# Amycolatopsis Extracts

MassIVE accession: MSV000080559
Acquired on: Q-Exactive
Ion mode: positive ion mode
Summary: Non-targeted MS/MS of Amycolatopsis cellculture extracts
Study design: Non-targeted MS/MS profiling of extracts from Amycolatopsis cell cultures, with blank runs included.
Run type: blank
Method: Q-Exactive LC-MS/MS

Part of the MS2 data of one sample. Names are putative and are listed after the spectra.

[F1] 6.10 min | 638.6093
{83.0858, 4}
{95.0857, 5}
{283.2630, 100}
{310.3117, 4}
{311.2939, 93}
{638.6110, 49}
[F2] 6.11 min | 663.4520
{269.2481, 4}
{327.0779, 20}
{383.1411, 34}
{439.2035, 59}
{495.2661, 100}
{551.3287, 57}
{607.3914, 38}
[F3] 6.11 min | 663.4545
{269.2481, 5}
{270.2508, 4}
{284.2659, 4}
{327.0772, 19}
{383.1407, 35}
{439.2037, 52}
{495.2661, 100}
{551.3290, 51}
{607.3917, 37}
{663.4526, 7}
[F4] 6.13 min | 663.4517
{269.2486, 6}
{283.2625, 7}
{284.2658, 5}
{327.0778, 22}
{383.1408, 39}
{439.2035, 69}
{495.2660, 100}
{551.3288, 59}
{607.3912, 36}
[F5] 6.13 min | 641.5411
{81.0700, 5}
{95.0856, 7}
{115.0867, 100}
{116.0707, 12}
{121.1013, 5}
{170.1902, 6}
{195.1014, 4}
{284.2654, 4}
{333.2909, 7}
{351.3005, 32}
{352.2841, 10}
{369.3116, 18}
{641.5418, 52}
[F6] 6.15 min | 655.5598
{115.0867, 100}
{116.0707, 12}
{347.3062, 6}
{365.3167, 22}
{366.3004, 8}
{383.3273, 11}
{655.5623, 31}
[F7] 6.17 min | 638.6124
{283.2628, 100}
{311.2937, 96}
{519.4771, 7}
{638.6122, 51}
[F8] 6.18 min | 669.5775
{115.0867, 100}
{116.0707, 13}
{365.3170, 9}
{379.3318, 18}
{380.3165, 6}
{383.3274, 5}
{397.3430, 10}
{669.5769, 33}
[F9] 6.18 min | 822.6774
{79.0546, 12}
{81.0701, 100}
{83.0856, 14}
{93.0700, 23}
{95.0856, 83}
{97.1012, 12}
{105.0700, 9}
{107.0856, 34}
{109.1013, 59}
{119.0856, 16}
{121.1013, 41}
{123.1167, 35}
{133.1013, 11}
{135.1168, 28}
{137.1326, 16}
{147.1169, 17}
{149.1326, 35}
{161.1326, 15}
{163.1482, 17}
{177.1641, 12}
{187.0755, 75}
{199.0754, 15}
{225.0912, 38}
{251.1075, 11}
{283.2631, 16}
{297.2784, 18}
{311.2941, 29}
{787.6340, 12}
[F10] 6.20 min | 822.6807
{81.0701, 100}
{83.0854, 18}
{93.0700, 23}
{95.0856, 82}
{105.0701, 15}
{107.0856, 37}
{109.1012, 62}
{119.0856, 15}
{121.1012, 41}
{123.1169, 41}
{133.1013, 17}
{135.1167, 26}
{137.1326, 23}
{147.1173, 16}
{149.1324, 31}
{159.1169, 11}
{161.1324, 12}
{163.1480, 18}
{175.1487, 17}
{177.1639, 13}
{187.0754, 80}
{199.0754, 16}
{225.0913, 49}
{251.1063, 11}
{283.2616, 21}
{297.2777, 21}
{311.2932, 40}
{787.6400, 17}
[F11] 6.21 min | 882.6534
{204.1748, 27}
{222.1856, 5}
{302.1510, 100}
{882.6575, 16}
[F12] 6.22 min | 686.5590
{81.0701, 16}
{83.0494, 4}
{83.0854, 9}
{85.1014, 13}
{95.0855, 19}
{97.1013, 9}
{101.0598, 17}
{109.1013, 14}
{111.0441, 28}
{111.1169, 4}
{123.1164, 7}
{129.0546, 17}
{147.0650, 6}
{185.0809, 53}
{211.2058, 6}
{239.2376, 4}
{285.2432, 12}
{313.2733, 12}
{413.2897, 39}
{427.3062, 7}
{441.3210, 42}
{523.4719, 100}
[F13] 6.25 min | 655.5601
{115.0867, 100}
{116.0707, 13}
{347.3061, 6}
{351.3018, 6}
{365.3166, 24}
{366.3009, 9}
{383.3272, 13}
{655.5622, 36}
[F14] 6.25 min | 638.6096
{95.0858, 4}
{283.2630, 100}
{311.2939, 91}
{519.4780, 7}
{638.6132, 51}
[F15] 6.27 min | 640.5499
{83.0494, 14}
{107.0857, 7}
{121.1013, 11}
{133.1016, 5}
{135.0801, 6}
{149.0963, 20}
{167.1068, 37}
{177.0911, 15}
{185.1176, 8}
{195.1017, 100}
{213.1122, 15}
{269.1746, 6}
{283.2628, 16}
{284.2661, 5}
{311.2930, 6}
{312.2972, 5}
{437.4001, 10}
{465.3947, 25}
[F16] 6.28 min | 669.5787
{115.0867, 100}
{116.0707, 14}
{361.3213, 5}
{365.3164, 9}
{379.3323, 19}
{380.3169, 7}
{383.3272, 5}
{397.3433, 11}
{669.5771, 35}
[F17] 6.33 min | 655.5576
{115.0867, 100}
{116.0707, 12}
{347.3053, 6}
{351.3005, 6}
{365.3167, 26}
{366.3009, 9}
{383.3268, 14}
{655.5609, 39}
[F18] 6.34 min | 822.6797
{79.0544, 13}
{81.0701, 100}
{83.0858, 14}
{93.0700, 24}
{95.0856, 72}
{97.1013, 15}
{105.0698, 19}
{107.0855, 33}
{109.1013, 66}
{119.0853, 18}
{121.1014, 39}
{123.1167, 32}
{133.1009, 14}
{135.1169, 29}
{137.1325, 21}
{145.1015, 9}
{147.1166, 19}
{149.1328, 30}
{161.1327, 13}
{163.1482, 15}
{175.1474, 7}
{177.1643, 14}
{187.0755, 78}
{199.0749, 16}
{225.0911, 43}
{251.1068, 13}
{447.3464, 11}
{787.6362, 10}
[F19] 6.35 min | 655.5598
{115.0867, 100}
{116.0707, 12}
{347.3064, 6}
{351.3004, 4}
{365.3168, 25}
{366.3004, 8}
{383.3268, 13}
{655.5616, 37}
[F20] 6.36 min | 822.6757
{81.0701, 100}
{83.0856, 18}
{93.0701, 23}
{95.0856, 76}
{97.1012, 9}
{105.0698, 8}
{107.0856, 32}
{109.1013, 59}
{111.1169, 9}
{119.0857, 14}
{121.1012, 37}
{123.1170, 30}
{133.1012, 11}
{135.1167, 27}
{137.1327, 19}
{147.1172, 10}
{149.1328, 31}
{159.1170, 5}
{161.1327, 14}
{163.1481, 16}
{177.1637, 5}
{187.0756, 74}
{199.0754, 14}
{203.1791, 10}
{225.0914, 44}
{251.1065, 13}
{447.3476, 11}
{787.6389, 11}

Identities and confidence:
F1 (638.6093): The ion is C40H80NO4+. (p = 0.95).
Annotated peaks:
- 83.0858 C6H11+
- 95.0857 C7H11+
- 283.2630 C18H35O2+
- 310.3117 C20H40NO+
- 311.2939 C20H39O2+
- 638.6110 precursor
F2 (663.4520): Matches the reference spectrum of Tris(2,4-di-tert-butylphenyl)phosphate. Formula C42H63O4P, ion [M+H]+, structure c1cc(OP(=O)(Oc2ccc(C(C)(C)C)cc2C(C)(C)C)Oc2ccc(C(C)(C)C)cc2C(C)(C)C)c(C(C)(C)C)cc1C(C)(C)C.
Annotated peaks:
- 383.1411 C22H24O4P+
- 439.2035 C26H32O4P+
- 495.2661 C30H40O4P+ (C12H24 lost)
- 551.3287 C34H48O4P+ (C8H16 lost)
- 607.3914 C38H56O4P+ (C4H8 lost)
F3 (663.4545): [M+H]+, C42H63O4P, CC(C)(C)c1ccc(OP(=O)(Oc2ccc(C(C)(C)C)cc2C(C)(C)C)Oc2ccc(C(C)(C)C)cc2C(C)(C)C)c(C(C)(C)C)c1, Tris(2,4-di-tert-butylphenyl)phosphate [level 2].
Annotated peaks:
- 383.1407 C22H24O4P+
- 439.2037 C26H32O4P+
- 495.2661 C30H40O4P+ (C12H24 lost)
- 551.3290 C34H48O4P+ (C8H16 lost)
- 607.3917 C38H56O4P+ (C4H8 lost)
- 663.4526 precursor
F4 (663.4517): Neutral formula C42H63O4P ([M+H]+); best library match Tris(2,4-di-tert-butylphenyl)phosphate, SMILES CC(C)(C)c1ccc(OP(=O)(Oc2ccc(C(C)(C)C)cc2C(C)(C)C)Oc2ccc(C(C)(C)C)cc2C(C)(C)C)c(C(C)(C)C)c1. (Organic acids and derivatives > Organic phosphoric acids and derivatives).
Annotated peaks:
- 383.1408 C22H24O4P+
- 439.2035 C26H32O4P+
- 495.2660 C30H40O4P+ (C12H24 lost)
- 551.3288 C34H48O4P+ (C8H16 lost)
- 607.3912 C38H56O4P+ (C4H8 lost)
F5 (641.5411): C37H73N2O6+; most likely C37H72N2O6 as [M+H]+. No structure assigned. Likely class: Carboxylic acids and derivatives.
Candidates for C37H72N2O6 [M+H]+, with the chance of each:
- CCCCCCCCCCCCCC(O)CC(=O)OC(CCCCCCCCCCCCC)CC(=O)NC(CCCN)C(=O)O (in silico), p=0.12
- CC(C)CCCCCCCCCCC(O)CC(=O)OC(CCCCCCCCCCC(C)C)CC(=O)NC(CCCN)C(=O)O (in silico), p=0.05
- none of these, p=0.83
Annotated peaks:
- 81.0700 C6H9+
- 95.0856 C7H11+
- 115.0867 C5H11N2O+
- 116.0707 C5H10NO2+
- 121.1013 C9H13+
- 170.1902 C11H24N+
- 195.1014 C11H15O3+
- 333.2909 C21H37N2O+
- 351.3005 C21H39N2O2+
- 352.2841 C21H38NO3+
- 369.3116 C21H41N2O3+
- 641.5418 precursor
F6 (655.5598): C38H75N2O6+; most likely C38H74N2O6 as [M+H]+. No structure assigned. Likely class: Carboxylic acids and derivatives. (p = 0.98).
Candidates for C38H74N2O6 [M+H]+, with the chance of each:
- CC(C)CCCCCCCCCCCC(CC(=O)NC(CCCN)C(=O)O)OC(=O)CC(O)CCCCCCCCCCC(C)C (in silico), p=0.09
- CC(C)CCCCCCCCCCCC(O)CC(=O)NC(CCCNC(=O)CC(O)CCCCCCCCCCC(C)C)C(=O)O (in silico), p=0.03
- none of these, p=0.88
Annotated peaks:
- 115.0867 C5H11N2O+
- 116.0707 C5H10NO2+
- 347.3062 C22H39N2O+
- 365.3167 C22H41N2O2+
- 366.3004 C22H40NO3+
- 383.3273 C22H43N2O3+
- 655.5623 precursor
F7 (638.6124): The ion is C40H80NO4+.
Annotated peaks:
- 283.2628 C18H35O2+
- 311.2937 C20H39O2+
- 638.6122 precursor
F8 (669.5775): C39H77N2O6+; most likely C39H76N2O6 as [M+H]+. No structure assigned. Likely class: Carboxylic acids and derivatives.
Candidates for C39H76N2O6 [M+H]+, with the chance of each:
- CCCCCCCCCCCCCCCC(CC(=O)NC(CCCN)C(=O)O)OC(=O)CC(O)CCCCCCCCCCCCC (in silico), p=0.06
- CC(C)CCCCCCCCCCCC(O)CC(=O)OC(CCCCCCCCCCCC(C)C)CC(=O)NC(CCCN)C(=O)O (in silico), p=0.04
- none of these, p=0.90
Annotated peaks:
- 115.0867 C5H11N2O+
- 116.0707 C5H10NO2+
- 379.3318 C23H43N2O2+
- 380.3165 C23H42NO3+
- 383.3274 C22H43N2O3+
- 397.3430 C23H45N2O3+
- 669.5769 precursor
F9 (822.6774): C56H88NO3+; most likely C56H84O3 as [M+NH4]+. No structure assigned. Likely class: Prenol lipids. (p = 0.93).
Annotated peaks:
- 79.0546 C6H7+
- 81.0701 C6H9+
- 83.0856 C6H11+
- 93.0700 C7H9+
- 95.0856 C7H11+
- 97.1012 C7H13+
- 105.0700 C8H9+
- 107.0856 C8H11+
- 109.1013 C8H13+
- 119.0856 C9H11+
- 121.1013 C9H13+
- 123.1167 C9H15+
- 133.1013 C10H13+
- 135.1168 C10H15+
- 137.1326 C10H17+
- 147.1169 C11H15+
- 149.1326 C11H17+
- 161.1326 C12H17+
- 163.1482 C12H19+
- 177.1641 C13H21+
- 187.0755 C12H11O2+
- 199.0754 C13H11O2+
- 225.0912 C15H13O2+
- 251.1075 C17H15O2+
- 283.2631 C18H35O2+
- 297.2784 C19H37O2+
- 311.2941 C20H39O2+
- 787.6340 C56H83O2+ (H2O + NH3 lost)
F10 (822.6807): C56H88NO3+; most likely C56H84O3 as [M+NH4]+. No structure assigned. (p = 0.93).
Annotated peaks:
- 81.0701 C6H9+
- 83.0854 C6H11+
- 93.0700 C7H9+
- 95.0856 C7H11+
- 105.0701 C8H9+
- 107.0856 C8H11+
- 109.1012 C8H13+
- 119.0856 C9H11+
- 121.1012 C9H13+
- 123.1169 C9H15+
- 133.1013 C10H13+
- 135.1167 C10H15+
- 137.1326 C10H17+
- 147.1173 C11H15+
- 149.1324 C11H17+
- 159.1169 C12H15+
- 161.1324 C12H17+
- 163.1480 C12H19+
- 175.1487 C13H19+
- 177.1639 C13H21+
- 187.0754 C12H11O2+
- 199.0754 C13H11O2+
- 225.0913 C15H13O2+
- 251.1063 C17H15O2+
- 283.2616 C18H35O2+
- 297.2777 C19H37O2+
- 311.2932 C20H39O2+
- 787.6400 C56H83O2+ (H2O + NH3 lost)
F11 (882.6534): The ion is C44H93NNaO14+. This ion alone may not settle the call. (p = 0.94)
F12 (686.5590): Ion formula probably C39H76NO8+.
Annotated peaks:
- 81.0701 C6H9+
- 83.0494 C5H7O+
- 83.0854 C6H11+
- 85.1014 C6H13+
- 95.0855 C7H11+
- 97.1013 C7H13+
- 101.0598 C5H9O2+
- 109.1013 C8H13+
- 111.0441 C6H7O2+
- 111.1169 C8H15+
- 123.1164 C9H15+
- 129.0546 C6H9O3+
- 147.0650 C6H11O4+
- 185.0809 C9H13O4+
- 211.2058 C14H27O+
- 239.2376 C16H31O+
- 285.2432 C17H33O3+
- 313.2733 C19H37O3+
- 413.2897 C23H41O6+
- 427.3062 C24H43O6+
- 441.3210 C25H45O6+
- 523.4719 C33H63O4+ (C6H13NO4 lost)
F13 (655.5601): C38H75N2O6+; most likely C38H74N2O6 as [M+H]+. No structure assigned.
Candidates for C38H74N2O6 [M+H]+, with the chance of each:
- CC(C)CCCCCCCCCCCC(CC(=O)NC(CCCN)C(=O)O)OC(=O)CC(O)CCCCCCCCCCC(C)C (in silico), p=0.09
- CC(C)CCCCCCCCCCCC(O)CC(=O)NC(CCCNC(=O)CC(O)CCCCCCCCCCC(C)C)C(=O)O (in silico), p=0.03
- none of these, p=0.88
Annotated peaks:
- 115.0867 C5H11N2O+
- 116.0707 C5H10NO2+
- 347.3061 C22H39N2O+
- 365.3166 C22H41N2O2+
- 366.3009 C22H40NO3+
- 383.3272 C22H43N2O3+
- 655.5622 precursor
F14 (638.6096): The ion is C40H80NO4+.
Annotated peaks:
- 95.0858 C7H11+
- 283.2630 C18H35O2+
- 311.2939 C20H39O2+
- 638.6132 precursor
F15 (640.5499): C38H74NO6+; most likely C38H70O6 as [M+NH4]+. No structure assigned.
Annotated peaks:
- 83.0494 C5H7O+
- 107.0857 C8H11+
- 121.1013 C9H13+
- 133.1016 C10H13+
- 135.0801 C9H11O+
- 149.0963 C10H13O+
- 167.1068 C10H15O2+
- 177.0911 C11H13O2+
- 185.1176 C10H17O3+
- 195.1017 C11H15O3+
- 213.1122 C11H17O4+
- 269.1746 C15H25O4+
- 283.2628 C18H35O2+
- 311.2930 C20H39O2+
- 437.4001 C28H53O3+
- 465.3947 C29H53O4+ (C9H21NO2 lost)
F16 (669.5787): C39H77N2O6+; most likely C39H76N2O6 as [M+H]+. No structure assigned. (p = 0.99).
Candidates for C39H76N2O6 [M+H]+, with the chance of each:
- CCCCCCCCCCCCCCCC(CC(=O)NC(CCCN)C(=O)O)OC(=O)CC(O)CCCCCCCCCCCCC (in silico), p=0.06
- CC(C)CCCCCCCCCCCC(O)CC(=O)OC(CCCCCCCCCCCC(C)C)CC(=O)NC(CCCN)C(=O)O (in silico), p=0.04
- none of these, p=0.90
Annotated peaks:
- 115.0867 C5H11N2O+
- 116.0707 C5H10NO2+
- 361.3213 C23H41N2O+
- 379.3323 C23H43N2O2+
- 380.3169 C23H42NO3+
- 383.3272 C22H43N2O3+
- 397.3433 C23H45N2O3+
- 669.5771 precursor
F17 (655.5576): C38H75N2O6+; most likely C38H74N2O6 as [M+H]+. No structure assigned. Likely class: Carboxylic acids and derivatives.
Candidates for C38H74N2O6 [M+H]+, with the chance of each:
- CC(C)CCCCCCCCCCCC(CC(=O)NC(CCCN)C(=O)O)OC(=O)CC(O)CCCCCCCCCCC(C)C (in silico), p=0.09
- CC(C)CCCCCCCCCCCC(O)CC(=O)NC(CCCNC(=O)CC(O)CCCCCCCCCCC(C)C)C(=O)O (in silico), p=0.03
- none of these, p=0.88
Annotated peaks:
- 115.0867 C5H11N2O+
- 116.0707 C5H10NO2+
- 347.3053 C22H39N2O+
- 351.3005 C21H39N2O2+
- 365.3167 C22H41N2O2+
- 366.3009 C22H40NO3+
- 383.3268 C22H43N2O3+
- 655.5609 precursor
F18 (822.6797): C56H88NO3+; most likely C56H84O3 as [M+NH4]+. No structure assigned. Likely class: Prenol lipids. (p = 0.93).
Annotated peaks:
- 79.0544 C6H7+
- 81.0701 C6H9+
- 83.0858 C6H11+
- 93.0700 C7H9+
- 95.0856 C7H11+
- 97.1013 C7H13+
- 105.0698 C8H9+
- 107.0855 C8H11+
- 109.1013 C8H13+
- 119.0853 C9H11+
- 121.1014 C9H13+
- 123.1167 C9H15+
- 133.1009 C10H13+
- 135.1169 C10H15+
- 137.1325 C10H17+
- 145.1015 C11H13+
- 147.1166 C11H15+
- 149.1328 C11H17+
- 161.1327 C12H17+
- 163.1482 C12H19+
- 175.1474 C13H19+
- 177.1643 C13H21+
- 187.0755 C12H11O2+
- 199.0749 C13H11O2+
- 225.0911 C15H13O2+
- 251.1068 C17H15O2+
- 787.6362 C56H83O2+ (H2O + NH3 lost)
F19 (655.5598): C38H75N2O6+; most likely C38H74N2O6 as [M+H]+. No structure assigned. Likely class: Carboxylic acids and derivatives. (p = 0.98).
Candidates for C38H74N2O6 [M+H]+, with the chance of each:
- CC(C)CCCCCCCCCCCC(CC(=O)NC(CCCN)C(=O)O)OC(=O)CC(O)CCCCCCCCCCC(C)C (in silico), p=0.09
- CC(C)CCCCCCCCCCCC(O)CC(=O)NC(CCCNC(=O)CC(O)CCCCCCCCCCC(C)C)C(=O)O (in silico), p=0.03
- none of these, p=0.88
Annotated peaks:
- 115.0867 C5H11N2O+
- 116.0707 C5H10NO2+
- 347.3064 C22H39N2O+
- 351.3004 C21H39N2O2+
- 365.3168 C22H41N2O2+
- 366.3004 C22H40NO3+
- 383.3268 C22H43N2O3+
- 655.5616 precursor
F20 (822.6757): C56H88NO3+; most likely C56H84O3 as [M+NH4]+. No structure assigned. Likely class: Prenol lipids.
Annotated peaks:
- 81.0701 C6H9+
- 83.0856 C6H11+
- 93.0701 C7H9+
- 95.0856 C7H11+
- 97.1012 C7H13+
- 105.0698 C8H9+
- 107.0856 C8H11+
- 109.1013 C8H13+
- 111.1169 C8H15+
- 119.0857 C9H11+
- 121.1012 C9H13+
- 123.1170 C9H15+
- 133.1012 C10H13+
- 135.1167 C10H15+
- 137.1327 C10H17+
- 147.1172 C11H15+
- 149.1328 C11H17+
- 159.1170 C12H15+
- 161.1327 C12H17+
- 163.1481 C12H19+
- 177.1637 C13H21+
- 187.0756 C12H11O2+
- 199.0754 C13H11O2+
- 203.1791 C15H23+
- 225.0914 C15H13O2+
- 251.1065 C17H15O2+
- 787.6389 C56H83O2+ (H2O + NH3 lost)
